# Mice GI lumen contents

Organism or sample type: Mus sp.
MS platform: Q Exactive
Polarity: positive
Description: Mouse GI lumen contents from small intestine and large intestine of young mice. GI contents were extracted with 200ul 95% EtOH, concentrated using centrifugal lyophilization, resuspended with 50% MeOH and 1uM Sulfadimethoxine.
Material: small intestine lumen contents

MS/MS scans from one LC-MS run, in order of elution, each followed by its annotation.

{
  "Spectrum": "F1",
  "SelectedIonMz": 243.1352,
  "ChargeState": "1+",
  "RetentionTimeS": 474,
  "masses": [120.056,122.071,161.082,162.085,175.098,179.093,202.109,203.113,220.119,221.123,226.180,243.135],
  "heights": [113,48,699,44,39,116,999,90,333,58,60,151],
  "ion": ["C6H6N3+","C6H8N3+","C8H9N4+","","","","C10H12N5+","","","","","C12H15N6+ precursor"]
}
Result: The ion is C12H15N6+. This ion alone may not settle the call.

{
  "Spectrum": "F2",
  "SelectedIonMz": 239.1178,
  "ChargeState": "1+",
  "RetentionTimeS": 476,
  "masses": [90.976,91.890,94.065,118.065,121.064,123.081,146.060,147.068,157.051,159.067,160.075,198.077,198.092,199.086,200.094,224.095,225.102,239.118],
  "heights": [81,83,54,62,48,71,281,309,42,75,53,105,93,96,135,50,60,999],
  "ion": ["","","C6H8N+","C8H8N+","","C8H11O+","C9H8NO+","C9H9NO+•","","","C10H10NO+","","C13H12NO+","","C12H12N2O+•","C14H12N2O+•","C14H13N2O+","C15H15N2O+ precursor"]
}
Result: The ion is C15H15N2O+.

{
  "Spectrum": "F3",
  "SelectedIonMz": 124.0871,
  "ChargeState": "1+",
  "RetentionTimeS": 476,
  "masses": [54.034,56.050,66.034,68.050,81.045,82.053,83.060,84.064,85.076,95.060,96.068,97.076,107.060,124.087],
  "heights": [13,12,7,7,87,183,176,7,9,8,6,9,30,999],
  "ion": ["C3H4N+","C3H6N+","","C4H6N+","C4H5N2+","","C4H7N2+","","C4H9N2+","C5H7N2+","","C5H9N2+","C6H7N2+","C6H10N3+ precursor"]
}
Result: The ion is C6H10N3+.

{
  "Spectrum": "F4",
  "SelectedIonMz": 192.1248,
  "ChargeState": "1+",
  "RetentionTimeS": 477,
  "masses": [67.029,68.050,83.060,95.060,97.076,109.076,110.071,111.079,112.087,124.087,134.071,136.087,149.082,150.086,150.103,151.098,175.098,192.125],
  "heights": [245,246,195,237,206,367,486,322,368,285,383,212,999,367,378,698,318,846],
  "ion": ["C3H3N2+","C4H6N+","C4H7N2+","C5H7N2+","C5H9N2+","C6H9N2+","C5H8N3+","","C5H10N3+","C6H10N3+","C7H8N3+","C7H10N3+","C7H9N4+","","C8H12N3+","C7H11N4+","C9H11N4+","C9H14N5+ precursor"]
}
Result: The ion is C9H14N5+.

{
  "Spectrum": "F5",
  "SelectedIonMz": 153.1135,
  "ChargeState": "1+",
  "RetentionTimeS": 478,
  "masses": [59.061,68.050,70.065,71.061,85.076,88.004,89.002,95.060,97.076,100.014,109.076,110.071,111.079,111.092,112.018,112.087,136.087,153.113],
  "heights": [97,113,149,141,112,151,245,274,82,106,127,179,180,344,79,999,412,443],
  "ion": ["C2H7N2+","C4H6N+","C4H8N+","C3H7N2+","C4H9N2+","","","C5H7N2+","C5H9N2+","","C6H9N2+","C5H8N3+","","C6H11N2+","","C5H10N3+","C7H10N3+","C7H13N4+ precursor"]
}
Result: The ion is C7H13N4+.

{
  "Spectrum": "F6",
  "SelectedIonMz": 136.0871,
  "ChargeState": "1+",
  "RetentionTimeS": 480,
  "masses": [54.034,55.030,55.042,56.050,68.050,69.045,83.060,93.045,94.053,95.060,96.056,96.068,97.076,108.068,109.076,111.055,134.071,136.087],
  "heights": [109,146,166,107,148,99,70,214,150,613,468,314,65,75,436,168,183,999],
  "ion": ["C3H4N+","C2H3N2+","","C3H6N+","C4H6N+","C3H5N2+","C4H7N2+","C5H5N2+","C5H6N2+•","C5H7N2+","C4H6N3+","","C5H9N2+","C6H8N2+•","C6H9N2+","","","C7H10N3+ precursor"]
}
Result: The ion is C7H10N3+.

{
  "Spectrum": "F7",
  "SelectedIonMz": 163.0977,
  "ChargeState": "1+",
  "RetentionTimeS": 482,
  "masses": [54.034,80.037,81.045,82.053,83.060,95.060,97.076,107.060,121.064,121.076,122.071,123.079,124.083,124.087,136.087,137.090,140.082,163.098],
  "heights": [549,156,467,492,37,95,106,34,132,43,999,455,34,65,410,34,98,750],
  "ion": ["C3H4N+","C4H4N2+•","C4H5N2+","","","C5H7N2+","C5H9N2+","","C6H7N3+•","C7H9N2+","C6H8N3+","C6H9N3+•","","C6H10N3+","C7H10N3+","","","C8H11N4+ precursor"]
}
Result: The ion is C8H11N4+.

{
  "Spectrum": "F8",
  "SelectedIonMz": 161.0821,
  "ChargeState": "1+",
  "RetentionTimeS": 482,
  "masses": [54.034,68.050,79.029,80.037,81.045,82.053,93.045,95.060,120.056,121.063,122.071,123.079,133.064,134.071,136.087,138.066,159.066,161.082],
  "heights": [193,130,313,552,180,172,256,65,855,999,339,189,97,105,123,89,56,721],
  "ion": ["C3H4N+","C4H6N+","C4H3N2+","C4H4N2+•","C4H5N2+","","C5H5N2+","C5H7N2+","C6H6N3+","C6H7N3+•","C6H8N3+","","","C7H8N3+","","","","C8H9N4+ precursor"]
}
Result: The ion is C8H9N4+.
